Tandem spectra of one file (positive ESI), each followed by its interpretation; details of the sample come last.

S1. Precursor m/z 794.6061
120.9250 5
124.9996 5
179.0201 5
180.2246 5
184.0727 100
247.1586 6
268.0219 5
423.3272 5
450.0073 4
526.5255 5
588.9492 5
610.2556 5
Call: ether phosphatidylcholine; PC O-38:5; C46H84NO7P; [M+H]+. Eluted at 48.4 min.
Assigned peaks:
  124.9996: C2H6O4P+
  184.0727: C5H15NO4P+

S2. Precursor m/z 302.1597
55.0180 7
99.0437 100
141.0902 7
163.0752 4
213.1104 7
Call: C14H24NO6+; most likely C14H20O6 as [M+NH4]+. No structure assigned. Estimated probability 0.97. Eluted at 48.3 min.
Assigned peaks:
  55.0180: C3H3O+
  99.0437: C5H7O2+
  141.0902: C8H13O2+ (C6H11NO4 lost)
  163.0752: C10H11O2+ (C4H13NO4 lost)

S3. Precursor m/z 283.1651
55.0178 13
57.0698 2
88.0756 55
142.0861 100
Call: Tentative composition C14H23N2O4+. Estimated probability 0.74. Eluted at 48.4 min.
Assigned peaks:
  55.0178: C3H3O+
  88.0756: C4H10NO+ (C10H13NO3 lost)
  142.0861: C7H12NO2+ (C7H11NO2 lost)

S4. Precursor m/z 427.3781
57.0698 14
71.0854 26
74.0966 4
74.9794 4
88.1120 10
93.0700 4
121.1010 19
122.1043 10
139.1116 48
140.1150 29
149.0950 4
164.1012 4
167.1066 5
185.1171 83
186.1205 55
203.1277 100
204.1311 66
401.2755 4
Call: C26H51O4+; most likely C26H50O4 as [M+H]+. No structure assigned. Likely class: Fatty Acyls. Estimated probability 0.99. Eluted at 48.3 min.
Assigned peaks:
  57.0698: C4H9+
  71.0854: C5H11+
  93.0700: C7H9+
  121.1010: C9H13+
  139.1116: C9H15O+
  149.0950: C10H13O+
  167.1066: C10H15O2+
  185.1171: C10H17O3+
  203.1277: C10H19O4+
Ranked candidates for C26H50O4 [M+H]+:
  bis (2ethylhexyl) sebacate, CCCCC(CC)COC(=O)CCCCCCCCC(=O)OCC(CC)CCCC: 10%
  Dioctyl sebacate, CCCCCCCCOC(=O)CCCCCCCCC(=O)OCCCCCCCC: 10%
  bis(6-methylheptyl) decanedioate, CC(C)CCCCCOC(=O)CCCCCCCCC(=O)OCCCCCC(C)C: 3%
  not listed: 77%

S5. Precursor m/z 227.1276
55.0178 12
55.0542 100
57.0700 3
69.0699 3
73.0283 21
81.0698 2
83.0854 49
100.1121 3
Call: C12H19O4+; most likely C12H18O4 as [M+H]+. No structure assigned. Estimated probability 0.99. Eluted at 48.4 min.
Assigned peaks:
  55.0178: C3H3O+ (C9H16O3 lost)
  55.0542: C4H7+ (C8H12O4 lost)
  73.0283: C3H5O2+ (C9H14O2 lost)
  83.0854: C6H11+ (C6H8O4 lost)
Ranked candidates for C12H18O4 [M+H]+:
  1,6-Bis(acryloyloxy)hexane, C=CC(=O)OCCCCCCOC(=O)C=C: 49%
  (3-methyl-5-prop-2-enoyloxypentyl) prop-2-enoate, C=CC(=O)OCCC(C)CCOC(=O)C=C: 7%
  2-prop-2-enoyloxyhexyl prop-2-enoate, C=CC(=O)OCC(CCCC)OC(=O)C=C: 4%
  5-prop-2-enoyloxyhexyl prop-2-enoate, C=CC(=O)OCCCCC(C)OC(=O)C=C: 4%
  not listed: 36%

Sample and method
Sample origin: Homo sapiens
Acquired on: Orbitrap Eclipse
Preparation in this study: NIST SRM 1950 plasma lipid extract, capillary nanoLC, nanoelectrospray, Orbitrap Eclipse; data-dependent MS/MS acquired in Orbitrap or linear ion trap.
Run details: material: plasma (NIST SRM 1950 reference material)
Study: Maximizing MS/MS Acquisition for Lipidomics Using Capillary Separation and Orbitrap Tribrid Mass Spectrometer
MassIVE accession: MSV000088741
